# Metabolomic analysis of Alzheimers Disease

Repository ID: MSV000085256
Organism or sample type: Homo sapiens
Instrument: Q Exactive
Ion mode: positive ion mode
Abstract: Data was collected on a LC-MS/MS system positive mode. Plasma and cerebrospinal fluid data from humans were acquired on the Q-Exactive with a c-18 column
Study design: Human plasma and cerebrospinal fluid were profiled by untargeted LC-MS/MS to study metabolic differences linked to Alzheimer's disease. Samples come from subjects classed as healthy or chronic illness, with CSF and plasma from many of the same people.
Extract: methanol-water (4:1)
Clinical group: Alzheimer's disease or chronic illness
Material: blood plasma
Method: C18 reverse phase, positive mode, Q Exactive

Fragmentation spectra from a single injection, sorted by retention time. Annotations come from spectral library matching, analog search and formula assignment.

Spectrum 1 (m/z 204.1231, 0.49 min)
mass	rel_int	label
60.082	17	C3H10N+
85.029	100	C4H5O2+
145.050	14	C6H9O4+ (loss of C3H9N)
204.123	33	precursor
-> Ion formula C9H18NO4+; adduct and structure open.

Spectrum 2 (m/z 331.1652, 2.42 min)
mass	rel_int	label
212.108	5	C14H14NO+
224.108	9	C15H14NO+
236.108	5	C16H14NO+ (loss of C2H9NO3)
239.095	5
239.118	25
253.135	4	C16H17N2O+ (loss of C2H6O3)
254.118	100	C16H16NO2+ (loss of C2H7NO2)
271.144	4	C16H19N2O2+ (loss of C2H4O2)
281.128	5	C17H17N2O2+ (loss of CH6O2)
282.112	18	C17H16NO3+ (loss of CH7NO)
296.128	14	C18H18NO3+ (loss of H2O + NH3)
299.140	11	C17H19N2O3+ (loss of CH4O)
314.139	4	C18H20NO4+ (loss of NH3)
331.165	16	precursor
-> Likely formula C18H22N2O4 ([M+H]+, ion C18H23N2O4+).

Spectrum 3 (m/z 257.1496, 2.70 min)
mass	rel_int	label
55.055	6	C4H7+
83.061	7	C4H7N2+
83.086	17	C6H11+
84.045	18	C4H6NO+
101.071	11	C4H9N2O+
111.081	22	C7H11O+
128.107	14	C7H14NO+
129.066	25	C5H9N2O2+
130.050	100	C5H8NO3+
147.077	36	C5H11N2O3+
240.123	18	C12H18NO4+ (loss of NH3)
257.150	44	precursor
-> Likely formula C12H20N2O4 ([M+H]+, ion C12H21N2O4+).
Structure candidates for C12H20N2O4 [M+H]+, most likely first: N(2)-[(2E)-3-methylhex-2-enoyl]-glutamine, CCCC(C)=CC(=O)NC(CCC(N)=O)C(=O)O 17%; 5-amino-2-(hept-2-enoylamino)-5-oxopentanoic acid, CCCCC=CC(=O)NC(CCC(N)=O)C(=O)O (in silico) 6%; something else 77%

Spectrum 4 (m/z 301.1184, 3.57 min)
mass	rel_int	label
55.019	6	C3H3O+
213.102	12	C13H13N2O+ (loss of C3H4O3)
226.074	30	C13H10N2O2+•
227.118	8	C14H15N2O+ (loss of C2H2O3)
229.097	19	C13H13N2O2+ (loss of C3H4O2)
240.089	14	C14H12N2O2+•
241.097	100	C14H13N2O2+ (loss of C2H4O2)
255.113	38	C15H15N2O2+ (loss of CH2O2)
283.108	58	C16H15N2O3+ (loss of H2O)
301.118	7	precursor
-> Likely formula C16H16N2O4 ([M+H]+, ion C16H17N2O4+).
Structure candidates for C16H16N2O4 [M+H]+, most likely first: C=CC1=C(C)C(=CC2=NC(=O)C(CCC(=O)O)=C2C)NC1=O 14%; something else 86%

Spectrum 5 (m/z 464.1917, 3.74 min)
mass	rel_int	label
112.076	4	C6H10NO+
137.060	12	C8H9O2+
203.070	82	C12H11O3+
288.159	100	C17H22NO3+
464.192	6	precursor
-> Ion formula C23H30NO9+; adduct and structure open.

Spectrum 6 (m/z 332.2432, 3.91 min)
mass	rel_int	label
60.082	11	C3H10N+
85.029	100	C4H5O2+
145.050	10	C6H9O4+
153.128	5	C10H17O+
255.160	4	C14H23O4+ (loss of C3H11NO)
332.243	57	precursor
-> Fragments are those of a acylcarnitine. Mass fits CAR 10:0;O, C17H33NO5, as [M+H]+.

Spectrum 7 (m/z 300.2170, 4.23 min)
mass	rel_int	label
57.071	5	C4H9+
100.076	11	C5H10NO+
128.071	100	C6H10NO2+
142.086	27	C7H12NO2+
188.092	42	C8H14NO4+
254.212	11	C15H28NO2+ (loss of CH2O2)
300.217	31	precursor
-> Likely formula C16H29NO4 ([M+H]+, ion C16H30NO4+). Likely class: Carboxylic acids and derivatives.
Structure candidates for C16H29NO4 [M+H]+, most likely first: 4-(2-ethylhexoxy)-4-oxo-2-pyrrolidin-1-ylbutanoic acid, CCCCC(CC)COC(=O)CC(C(=O)O)N1CCCC1 22%; CCCCC(CC)COC(=O)CCN1CCCC1C(=O)O (in silico) 8%; something else 70%

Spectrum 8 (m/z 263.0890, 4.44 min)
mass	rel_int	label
136.865	6
245.079	11	C12H14NaO4+ (loss of H2O)
263.089	100	precursor
-> Ion formula C12H16NaO5+; adduct and structure open. This ion alone may not settle the call.

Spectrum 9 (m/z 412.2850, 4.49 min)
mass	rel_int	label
76.040	60	C2H6NO2+
81.070	13	C6H9+
85.065	8	C5H9O+
93.070	10	C7H9+
95.086	10	C7H11+
105.070	15	C8H9+
107.086	15	C8H11+
109.102	8	C8H13+
119.086	15	C9H11+
121.101	8	C9H13+
131.086	9	C10H11+
133.101	14	C10H13+
145.101	18	C11H13+
147.117	13	C11H15+
157.101	11	C12H13+
158.081	35	C7H12NO3+
159.117	23	C12H15+
161.133	10	C12H17+
171.117	12	C13H15+
173.133	10	C13H17+
183.117	11	C14H15+
185.133	12	C14H17+
197.133	9	C15H17+
199.148	21	C15H19+
209.132	55	C16H17+
211.148	17	C16H19+
213.164	29	C16H21+
223.149	10	C17H19+
225.164	16	C17H21+
227.144	37	C16H19O+
227.179	22	C17H23+
241.195	9	C18H25+
295.243	14	C22H31+
319.242	68	C24H31+ (loss of C2H7NO3)
337.253	100	C24H33O+ (loss of C2H5NO2)
412.285	92	precursor
-> Likely formula C26H41NO5 ([M+H-2H2O]+, ion C26H38NO3+).

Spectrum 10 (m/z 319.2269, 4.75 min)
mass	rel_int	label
59.050	16	C3H7O+
81.070	9	C6H9+
93.070	7	C7H9+
95.086	22	C7H11+
107.086	15	C8H11+
109.102	37	C8H13+
119.086	12	C9H11+
121.102	34	C9H13+
123.117	11	C9H15+
125.096	6	C8H13O+
131.086	6	C10H11+
133.101	13	C10H13+
135.117	13	C10H15+
139.112	16	C9H15O+
145.101	10	C11H13+
147.117	18	C11H15+
149.132	9	C11H17+
159.117	11	C12H15+
161.133	5	C12H17+
163.112	5	C11H15O+
165.127	16	C11H17O+
173.133	10	C13H17+
177.127	5	C12H17O+
191.143	11	C13H19O+
193.122	5	C12H17O2+
199.148	11	C15H19+
203.143	7	C14H19O+
213.163	9	C16H21+
215.180	6	C16H23+
227.180	9	C17H23+ (loss of C3H8O3)
255.211	64	C19H27+ (loss of CH2O2 + H2O)
259.206	5	C18H27O+ (loss of C2H4O2)
273.221	82	C19H29O+ (loss of CH2O2)
283.205	18
301.216	51	C20H29O2+ (loss of H2O)
319.227	100	precursor
-> Likely formula C20H30O3 ([M+H]+, ion C20H31O3+).
Structure candidates, most likely first: Isosteviol, CC12CCC3C(CCC4C(C)(C(=O)O)CCCC34C)(CC1=O)C2 as [M+H]+ 23%; Steviol, C=C1CC23CCC4C(C)(C(=O)O)CCCC4(C)C2CCC1(O)C3 as [M+H]+ 12%; C=C1CCC2C(C)(C(=O)O)CCCC2(C)C1CCC(=CCO)CO as [M+H-H2O]+ 8%; something else 57%

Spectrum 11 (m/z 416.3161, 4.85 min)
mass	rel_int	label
76.040	100	C2H6NO2+
81.071	16	C6H9+
85.065	18	C5H9O+
93.070	7	C7H9+
95.086	14	C7H11+
105.070	7	C8H9+
107.086	14	C8H11+
109.102	10	C8H13+
119.086	7	C9H11+
121.102	11	C9H13+
123.117	5	C9H15+
133.102	9	C10H13+
135.117	16	C10H15+
145.101	5	C11H13+
147.117	11	C11H15+
149.133	9	C11H17+
158.081	5	C7H12NO3+
159.117	10	C12H15+
161.133	11	C12H17+
163.148	8	C12H19+
173.133	6	C13H17+
175.149	5	C13H19+
177.128	4	C12H17O+
187.148	8	C14H19+
189.163	7	C14H21+
199.148	5	C15H19+
201.164	7	C15H21+
203.179	4	C15H23+
213.164	13	C16H21+
215.180	7	C16H23+
227.180	7	C17H23+
229.195	6	C17H25+
241.194	7
323.273	40	C24H35+ (loss of C2H7NO3)
341.284	30	C24H37O+ (loss of C2H5NO2)
416.316	37	precursor
-> Ion formula C26H42NO3+; adduct and structure open.

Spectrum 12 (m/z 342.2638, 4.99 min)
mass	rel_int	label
60.082	12	C3H10N+
85.029	100	C4H5O2+
163.148	5	C12H19+
283.191	6	C16H27O4+ (loss of C3H9N)
342.264	34	precursor
-> acylcarnitine; CAR 12:1; C19H35NO4; [M+H]+.

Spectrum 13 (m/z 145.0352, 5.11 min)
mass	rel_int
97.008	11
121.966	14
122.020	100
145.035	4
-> Not annotated.

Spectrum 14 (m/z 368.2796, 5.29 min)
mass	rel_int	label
60.082	13	C3H10N+
81.071	5	C6H9+
85.029	100	C4H5O2+
189.164	5	C14H21+
368.280	45	precursor
-> Ion formula C21H38NO4+; adduct and structure open.

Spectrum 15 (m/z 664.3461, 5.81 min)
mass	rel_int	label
58.066	9	C3H8N+
62.061	17	C2H8NO+
67.055	27	C5H7+
69.071	12	C5H9+
79.055	25	C6H7+
81.071	24	C6H9+
86.061	58	C4H8NO+
91.055	31	C7H7+
93.070	22	C7H9+
95.086	16	C7H11+
97.029	17	C5H5O2+
105.071	13	C8H9+
106.065	16	C7H8N+
107.086	11	C8H11+
110.061	17	C6H8NO+
117.071	9	C9H9+
119.086	27	C9H11+
121.101	9	C9H13+
122.060	50	C7H8NO+
124.076	14	C7H10NO+
129.055	11	C6H9O3+
131.086	12	C10H11+
133.102	21	C10H13+
134.060	14	C8H8NO+
140.071	43	C7H10NO2+
152.071	45	C8H10NO2+
170.081	25	C8H12NO3+
171.117	11	C13H15+
185.132	9
188.092	47	C8H14NO4+
203.179	11
206.102	9	C8H16NO5+
220.037	11	C7H11NO5P+
276.064	11	C10H15NO6P+
361.274	100	C23H37O3+
580.305	13	C30H47NO8P+ (loss of CH8O4)
-> Likely formula C31H54NO12P ([M+H]+, ion C31H55NO12P+).
Structure candidates for C31H54NO12P [M+H]+, most likely first: CCCCCC=CCC=CCC=CCC=CCCCC(=O)OC(CO)COP(=O)(O)OCCNCC1(O)OCC(O)C(O)C1O (in silico) 14%; CCCCCC=CCC=CCC=CCC=CCCCC(=O)OCC(O)COP(=O)(O)OCCNCC1(O)OCC(O)C(O)C1O (in silico) 8%; something else 78%

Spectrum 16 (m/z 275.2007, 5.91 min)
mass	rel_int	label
55.055	5	C4H7+
67.055	11	C5H7+
69.071	5	C5H9+
79.055	10	C6H7+
81.071	16	C6H9+
83.086	6	C6H11+
91.055	27	C7H7+
93.070	14	C7H9+
95.086	12	C7H11+
97.065	4	C6H9O+
105.070	17	C8H9+
107.049	6	C7H7O+
107.086	10	C8H11+
117.070	9	C9H9+
119.086	26	C9H11+
121.065	3	C8H9O+
121.102	13	C9H13+
129.070	3	C10H9+
131.086	13	C10H11+
133.101	31	C10H13+
135.081	7	C9H11O+
135.118	7	C10H15+
145.101	13	C11H13+
147.117	20	C11H15+
149.096	8	C10H13O+
157.101	5	C12H13+
159.117	10	C12H15+
161.096	3	C11H13O+
161.133	6	C12H17+
163.111	7
171.117	5	C13H15+
173.133	7	C13H17+
177.127	6	C12H17O+ (loss of C6H10O)
239.180	11	C18H23+ (loss of 2 H2O)
257.190	13	C18H25O+ (loss of H2O)
275.201	100	precursor
-> Ion formula C18H27O2+; adduct and structure open.

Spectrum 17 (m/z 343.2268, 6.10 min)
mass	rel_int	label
55.055	6
67.055	42
69.071	7
79.055	6	C6H7+
81.071	80	C6H9+
83.086	5
93.070	13	C7H9+
95.086	100	C7H11+
105.070	9	C8H9+
107.050	12	C7H7O+
107.086	10	C8H11+
109.102	57	C8H13+
119.086	5	C9H11+
121.102	14	C9H13+
123.117	21	C9H15+
133.065	16	C9H9O+
133.101	5
135.117	16	C10H15+
137.133	8
145.065	7	C10H9O+
147.081	18	C10H11O+
147.117	6
149.060	6	C9H9O2+
151.039	90	C8H7O3+
159.081	5	C11H11O+
161.060	7	C10H9O2+
161.096	7	C11H13O+
161.133	9	C12H17+
175.075	8	C11H11O2+
177.055	9	C10H9O3+
179.071	8	C10H11O3+
191.070	14	C11H11O3+
199.112	5
307.206	9	C22H27O+ (loss of 2 H2O)
325.217	43	C22H29O2+ (loss of H2O)
343.227	52	precursor
-> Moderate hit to 2-Hydroxy-6-[(8Z,11Z)-8,11,14-pentadecatrien-1-yl]benzoic acid, C=CCC=CCC=CCCCCCCCc1cccc(O)c1C(=O)O; C22H30O3 as [M+H]+. The formula is firmer than the structure. Chain, branch and double-bond positions are not determined.

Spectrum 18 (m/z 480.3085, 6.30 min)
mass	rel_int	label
62.061	25	C2H8NO+
67.055	4	C5H7+
69.071	7	C5H9+
81.071	5	C6H9+
83.086	8	C6H11+
95.086	8	C7H11+
97.102	4	C7H13+
121.102	5	C9H13+
135.118	5	C10H15+
155.010	7	C3H8O5P+
265.254	5	C18H33O+
308.295	11
339.289	100	C21H39O3+
-> [M+H]+ of LPE 18:1, C23H46NO7P (rule-based lipid annotation). The chain is known only by its carbons and double bonds.
